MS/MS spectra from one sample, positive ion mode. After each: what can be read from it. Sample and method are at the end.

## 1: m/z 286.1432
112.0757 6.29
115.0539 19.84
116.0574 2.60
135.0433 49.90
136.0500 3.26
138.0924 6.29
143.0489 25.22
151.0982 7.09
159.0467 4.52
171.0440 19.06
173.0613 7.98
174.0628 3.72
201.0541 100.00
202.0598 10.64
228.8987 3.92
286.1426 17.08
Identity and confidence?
Piperine, C17H19NO3, [M+H]+, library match (level 2). SMILES O=C(C=CC=Cc1ccc2c(c1)OCO2)N1CCCCC1 No standard was run, so an isomer is possible. Eluted at 598 s.
Fragment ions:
  286.1426 = C17H20NO3+ (precursor)
  201.0541 = C12H9O3+ from *C(=O)C=CC=Cc1ccc2c(c1)OCO2
  171.0440 = C11H7O2+
  143.0489 = C10H7O+
  135.0433 = C8H7O2+
  115.0539 = C9H7+
  112.0757 = C6H10NO+ from *C(=O)N1CCCCC1

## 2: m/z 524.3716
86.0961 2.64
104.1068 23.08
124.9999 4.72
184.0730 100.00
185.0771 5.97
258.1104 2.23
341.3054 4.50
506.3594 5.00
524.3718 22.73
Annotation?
Lipid: LPC 18:0 (C26H54NO7P, [M+H]+). Eluted at 459 s.
Fragment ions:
  524.3718 = C26H55NO7P+ (precursor)
  506.3594 = C26H53NO6P+ loss of H2O
  341.3054 = C21H41O3+
  184.0730 = C5H15NO4P+
  124.9999 = C2H6O4P+
  104.1068 = C5H14NO+

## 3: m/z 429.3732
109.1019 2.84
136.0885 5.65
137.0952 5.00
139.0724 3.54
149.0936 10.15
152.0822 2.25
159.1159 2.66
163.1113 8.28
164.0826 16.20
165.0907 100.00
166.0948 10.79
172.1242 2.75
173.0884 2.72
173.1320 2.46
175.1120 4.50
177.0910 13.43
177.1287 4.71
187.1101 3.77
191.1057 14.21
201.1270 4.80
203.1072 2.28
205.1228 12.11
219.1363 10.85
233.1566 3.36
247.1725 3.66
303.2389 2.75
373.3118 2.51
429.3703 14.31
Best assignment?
The ion is C29H49O2+. Eluted at 606 s.
Fragment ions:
  429.3703 = C29H49O2+ (precursor)
  219.1363 = C14H19O2+
  201.1270 = C14H17O+
  191.1057 = C12H15O2+
  177.0910 = C11H13O2+
  175.1120 = C12H15O+
  165.0907 = C10H13O2+
  164.0826 = C10H12O2+•
  163.1113 = C11H15O+
  137.0952 = C9H13O+
Candidates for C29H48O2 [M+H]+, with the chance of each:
  Cc1c(C)c2c(c(C)c1O)CCC(C)(C=CCC(C)CCCC(C)CCCC(C)C)O2, p=26%
  other, p=74%

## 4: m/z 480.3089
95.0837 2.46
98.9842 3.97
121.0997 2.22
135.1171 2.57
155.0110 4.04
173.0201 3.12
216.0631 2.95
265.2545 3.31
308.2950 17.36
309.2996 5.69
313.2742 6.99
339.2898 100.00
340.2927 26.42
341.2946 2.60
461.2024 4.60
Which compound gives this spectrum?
LPE 18:1, C23H46NO7P, [M+H]+; lysophosphatidylethanolamine by its class-specific fragments. Eluted at 429 s.
Fragment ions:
  339.2898 = C21H39O3+
  308.2950 = C20H38NO+

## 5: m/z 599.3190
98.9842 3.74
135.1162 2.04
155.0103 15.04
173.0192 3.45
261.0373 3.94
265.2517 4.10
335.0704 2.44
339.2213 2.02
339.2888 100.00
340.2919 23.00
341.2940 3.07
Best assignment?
C27H52O12P+; most likely C27H51O12P as [M+H]+. No structure assigned. Class: Glycerophospholipids. Eluted at 418 s.
Fragment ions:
  339.2888 = C21H39O3+
  265.2517 = C18H33O+
  155.0103 = C3H8O5P+

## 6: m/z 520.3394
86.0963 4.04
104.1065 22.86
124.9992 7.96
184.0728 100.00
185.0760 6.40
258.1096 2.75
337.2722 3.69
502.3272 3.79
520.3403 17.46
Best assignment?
Lipid: LPC 18:2 (C26H50NO7P, [M+H]+). The chain is known only by its carbons and double bonds. Eluted at 416 s.
Fragment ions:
  520.3403 = C26H51NO7P+ (precursor)
  184.0728 = C5H15NO4P+
  124.9992 = C2H6O4P+
  104.1065 = C5H14NO+
  86.0963 = C5H12N+

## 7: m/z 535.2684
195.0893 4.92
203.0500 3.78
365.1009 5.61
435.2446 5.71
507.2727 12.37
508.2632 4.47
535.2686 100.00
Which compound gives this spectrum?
No confident match or formula. Eluted at 540 s.

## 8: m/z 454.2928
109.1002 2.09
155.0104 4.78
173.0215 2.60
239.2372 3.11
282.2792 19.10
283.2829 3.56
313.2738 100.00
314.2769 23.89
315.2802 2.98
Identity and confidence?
Fragments are those of a lysophosphatidylethanolamine. Mass fits LPE 16:0, C21H44NO7P, as [M+H]+. Branching and the place of the chain on the backbone are not determined. Eluted at 419 s.
Fragment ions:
  313.2738 = C19H37O3+
  282.2792 = C18H36NO+
  155.0104 = C3H8O5P+

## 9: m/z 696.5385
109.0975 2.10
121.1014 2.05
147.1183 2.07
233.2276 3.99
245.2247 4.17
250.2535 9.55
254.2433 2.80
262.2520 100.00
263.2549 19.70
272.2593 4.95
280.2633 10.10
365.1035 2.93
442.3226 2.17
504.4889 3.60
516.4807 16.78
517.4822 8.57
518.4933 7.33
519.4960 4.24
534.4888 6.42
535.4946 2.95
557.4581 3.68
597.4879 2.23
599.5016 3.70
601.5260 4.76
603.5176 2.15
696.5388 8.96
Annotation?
C40H74NO8+; most likely C40H73NO8 as [M+H]+. No structure assigned. Eluted at 595 s.
Fragment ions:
  696.5388 = C40H74NO8+ (precursor)
  534.4888 = C34H64NO3+
  518.4933 = C34H64NO2+
  517.4822 = C31H65O5+
  280.2633 = C18H34NO+
  262.2520 = C18H32N+
  245.2247 = C18H29+

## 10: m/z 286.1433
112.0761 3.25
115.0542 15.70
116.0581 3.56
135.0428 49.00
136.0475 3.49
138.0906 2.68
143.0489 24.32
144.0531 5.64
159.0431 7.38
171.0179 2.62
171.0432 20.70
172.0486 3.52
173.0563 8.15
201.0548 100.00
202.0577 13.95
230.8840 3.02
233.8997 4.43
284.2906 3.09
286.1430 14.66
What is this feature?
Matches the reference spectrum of Piperine. Formula C17H19NO3, ion [M+H]+, structure O=C(C=CC=Cc1ccc2c(c1)OCO2)N1CCCCC1. Eluted at 597 s.
Fragment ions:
  286.1430 = C17H20NO3+ (precursor)
  201.0548 = C12H9O3+ from *C(=O)C=CC=Cc1ccc2c(c1)OCO2
  171.0432 = C11H7O2+
  159.0431 = C10H7O2+
  143.0489 = C10H7O+
  135.0428 = C8H7O2+
  115.0542 = C9H7+
  112.0761 = C6H10NO+ from *C(=O)N1CCCCC1

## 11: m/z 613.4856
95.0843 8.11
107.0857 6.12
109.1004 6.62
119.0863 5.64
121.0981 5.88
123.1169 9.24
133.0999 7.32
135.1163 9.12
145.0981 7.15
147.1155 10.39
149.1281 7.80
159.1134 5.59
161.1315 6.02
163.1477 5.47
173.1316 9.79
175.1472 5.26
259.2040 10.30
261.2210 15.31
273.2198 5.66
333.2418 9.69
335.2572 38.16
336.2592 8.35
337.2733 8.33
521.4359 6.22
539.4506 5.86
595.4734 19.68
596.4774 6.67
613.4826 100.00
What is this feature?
C39H65O5+; most likely C39H64O5 as [M+H]+. No structure assigned. Eluted at 608 s.
Fragment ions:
  613.4826 = C39H65O5+ (precursor)
  521.4359 = C36H57O2+ loss of C3H8O3
  337.2733 = C21H37O3+
  335.2572 = C21H35O3+
  333.2418 = C21H33O3+
  273.2198 = C19H29O+
  261.2210 = C18H29O+
  259.2040 = C18H27O+
  175.1472 = C13H19+
  173.1316 = C13H17+
  163.1477 = C12H19+
  161.1315 = C12H17+
  147.1155 = C11H15+
  135.1163 = C10H15+
  133.0999 = C10H13+
  123.1169 = C9H15+
  109.1004 = C8H13+
  107.0857 = C8H11+
  95.0843 = C7H11+

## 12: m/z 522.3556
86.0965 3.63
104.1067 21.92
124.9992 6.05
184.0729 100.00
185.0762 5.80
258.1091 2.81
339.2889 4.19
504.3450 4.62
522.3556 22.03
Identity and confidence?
Level 3: LPC 18:1 | C26H52NO7P | [M+H]+. Double-bond position and branching are not determined. Eluted at 432 s.
Fragment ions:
  522.3556 = C26H53NO7P+ (precursor)
  504.3450 = C26H51NO6P+ loss of H2O
  339.2889 = C21H39O3+
  184.0729 = C5H15NO4P+
  124.9992 = C2H6O4P+
  104.1067 = C5H14NO+

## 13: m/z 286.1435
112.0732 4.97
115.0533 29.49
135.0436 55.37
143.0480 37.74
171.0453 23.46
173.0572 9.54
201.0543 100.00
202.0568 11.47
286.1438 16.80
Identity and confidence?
Neutral formula C17H19NO3 ([M+H]+); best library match Piperine, SMILES O=C(C=CC=Cc1ccc2c(c1)OCO2)N1CCCCC1. Eluted at 564 s.
Fragment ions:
  286.1438 = C17H20NO3+ (precursor)
  201.0543 = C12H9O3+ from *C(=O)C=CC=Cc1ccc2c(c1)OCO2
  143.0480 = C10H7O+
  135.0436 = C8H7O2+
  115.0533 = C9H7+

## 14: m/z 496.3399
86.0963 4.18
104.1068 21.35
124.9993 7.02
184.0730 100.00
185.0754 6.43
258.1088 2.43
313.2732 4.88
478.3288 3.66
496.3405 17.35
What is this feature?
Level 3: LPC 16:0 | C24H50NO7P | [M+H]+. Eluted at 423 s.
Fragment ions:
  496.3405 = C24H51NO7P+ (precursor)
  313.2732 = C19H37O3+
  184.0730 = C5H15NO4P+
  124.9993 = C2H6O4P+
  104.1068 = C5H14NO+
  86.0963 = C5H12N+

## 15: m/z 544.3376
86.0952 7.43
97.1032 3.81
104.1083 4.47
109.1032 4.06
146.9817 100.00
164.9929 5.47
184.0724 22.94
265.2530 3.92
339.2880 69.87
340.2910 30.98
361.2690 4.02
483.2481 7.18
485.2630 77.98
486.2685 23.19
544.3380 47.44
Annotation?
C26H52NNaO7P+; most likely C26H52NO7P as [M+Na]+. No structure assigned. Eluted at 425 s.
Fragment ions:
  544.3380 = C26H52NNaO7P+ (precursor)
  485.2630 = C23H43NaO7P+ loss of C3H9N
  361.2690 = C21H38NaO3+
  339.2880 = C21H39O3+
  146.9817 = C2H5NaO4P+
  86.0952 = C5H12N+

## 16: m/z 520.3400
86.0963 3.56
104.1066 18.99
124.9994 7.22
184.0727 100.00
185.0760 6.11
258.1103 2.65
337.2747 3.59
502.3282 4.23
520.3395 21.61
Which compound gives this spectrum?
Fragments are those of a lysophosphatidylcholine. Mass fits LPC 18:2, C26H50NO7P, as [M+H]+. Double-bond position and branching are not determined. Eluted at 415 s.
Fragment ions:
  520.3395 = C26H51NO7P+ (precursor)
  502.3282 = C26H49NO6P+ loss of H2O
  184.0727 = C5H15NO4P+
  124.9994 = C2H6O4P+
  104.1066 = C5H14NO+

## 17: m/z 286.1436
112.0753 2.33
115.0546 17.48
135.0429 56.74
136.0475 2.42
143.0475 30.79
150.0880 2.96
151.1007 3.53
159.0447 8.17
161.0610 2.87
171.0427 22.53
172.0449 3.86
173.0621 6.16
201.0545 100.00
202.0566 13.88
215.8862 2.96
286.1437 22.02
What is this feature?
Level 2: Piperine | C17H19NO3 | [M+H]+ | O=C(C=CC=Cc1ccc2c(c1)OCO2)N1CCCCC1 Isomers are not excluded. Eluted at 606 s.
Fragment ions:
  286.1437 = C17H20NO3+ (precursor)
  201.0545 = C12H9O3+ from *C(=O)C=CC=Cc1ccc2c(c1)OCO2
  171.0427 = C11H7O2+
  135.0429 = C8H7O2+
  115.0546 = C9H7+
  112.0753 = C6H10NO+ from *C(=O)N1CCCCC1

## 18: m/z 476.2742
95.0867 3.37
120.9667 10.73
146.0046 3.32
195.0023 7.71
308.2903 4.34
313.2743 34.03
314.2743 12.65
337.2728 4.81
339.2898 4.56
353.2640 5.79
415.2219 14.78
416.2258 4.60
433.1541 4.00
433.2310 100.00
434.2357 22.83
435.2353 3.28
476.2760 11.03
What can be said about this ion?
[M+Na]+ of C21H44NO7P. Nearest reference: LPE 16:0; the fit is partial. Eluted at 420 s.
Fragment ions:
  476.2760 = C21H44NNaO7P+ (precursor)
  433.2310 = C19H39NaO7P+ loss of C2H5N
  415.2219 = C19H37NaO6P+ loss of C2H7NO
  353.2640 = C19H38NaO4+
  195.0023 = C3H9NaO6P+

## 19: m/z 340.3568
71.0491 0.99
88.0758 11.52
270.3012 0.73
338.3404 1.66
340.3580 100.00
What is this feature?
C22H46NO+; most likely C22H45NO as [M+H]+. No structure assigned. Eluted at 599 s.
Fragment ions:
  340.3580 = C22H46NO+ (precursor)
  88.0758 = C4H10NO+
  71.0491 = C4H7O+
Candidates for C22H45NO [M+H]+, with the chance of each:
  N-octadecylbutanamide, CCCCCCCCCCCCCCCCCCNC(=O)CCC, p=35%
  4-octadecylmorpholine, CCCCCCCCCCCCCCCCCCN1CCOCC1, p=4%
  Docosanamide, CCCCCCCCCCCCCCCCCCCCCC(N)=O, p=4%
  2-methyl-N-octadecylpropanamide, CCCCCCCCCCCCCCCCCCNC(=O)C(C)C, p=3%
  other, p=54%

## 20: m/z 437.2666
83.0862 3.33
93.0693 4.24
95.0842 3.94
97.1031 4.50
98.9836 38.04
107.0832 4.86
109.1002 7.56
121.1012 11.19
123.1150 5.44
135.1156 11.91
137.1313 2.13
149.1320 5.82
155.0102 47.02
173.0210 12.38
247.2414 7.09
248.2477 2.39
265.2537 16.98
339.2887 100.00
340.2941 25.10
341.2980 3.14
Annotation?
C21H41O7P, [M+H]+: LPA 18:1 or an isomer (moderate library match). The chain is known only by its carbons and double bonds. Eluted at 457 s.
Fragment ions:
  339.2887 = C21H39O3+ loss of H3PO4
  247.2414 = C18H31+
  173.0210 = C3H10O6P+
  155.0102 = C3H8O5P+
  149.1320 = C11H17+
  137.1313 = C10H17+
  135.1156 = C10H15+
  121.1012 = C9H13+
  109.1002 = C8H13+
  98.9836 = H4O4P+
  93.0693 = C7H9+
  83.0862 = C6H11+

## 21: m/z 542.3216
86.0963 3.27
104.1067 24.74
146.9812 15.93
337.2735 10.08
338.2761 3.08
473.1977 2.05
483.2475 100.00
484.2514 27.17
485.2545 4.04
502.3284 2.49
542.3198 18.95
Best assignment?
C26H50NNaO7P+; most likely C26H50NO7P as [M+Na]+. No structure assigned. Eluted at 409 s.
Fragment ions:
  542.3198 = C26H50NNaO7P+ (precursor)
  483.2475 = C23H41NaO7P+ loss of C3H9N
  337.2735 = C21H37O3+
  146.9812 = C2H5NaO4P+
  104.1067 = C5H14NO+

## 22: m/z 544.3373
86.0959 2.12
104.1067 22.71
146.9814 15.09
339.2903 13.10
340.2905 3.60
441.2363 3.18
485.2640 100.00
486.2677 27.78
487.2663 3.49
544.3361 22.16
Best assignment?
C26H52NNaO7P+; most likely C26H52NO7P as [M+Na]+. No structure assigned. Class: Glycerophospholipids. Eluted at 433 s.
Fragment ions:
  485.2640 = C23H43NaO7P+ loss of C3H9N
  339.2903 = C24H37N+•
  146.9814 = C2H5NaO4P+
  104.1067 = C5H14NO+

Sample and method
Source given for the study: food metagenome
Acquired on: maXis
Preparation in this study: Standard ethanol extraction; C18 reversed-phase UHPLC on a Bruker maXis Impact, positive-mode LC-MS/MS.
This injection: material: Strawberry jam; method: C18 RP-UHPLC, positive mode, maXis Impact; extract: ethanol
Project: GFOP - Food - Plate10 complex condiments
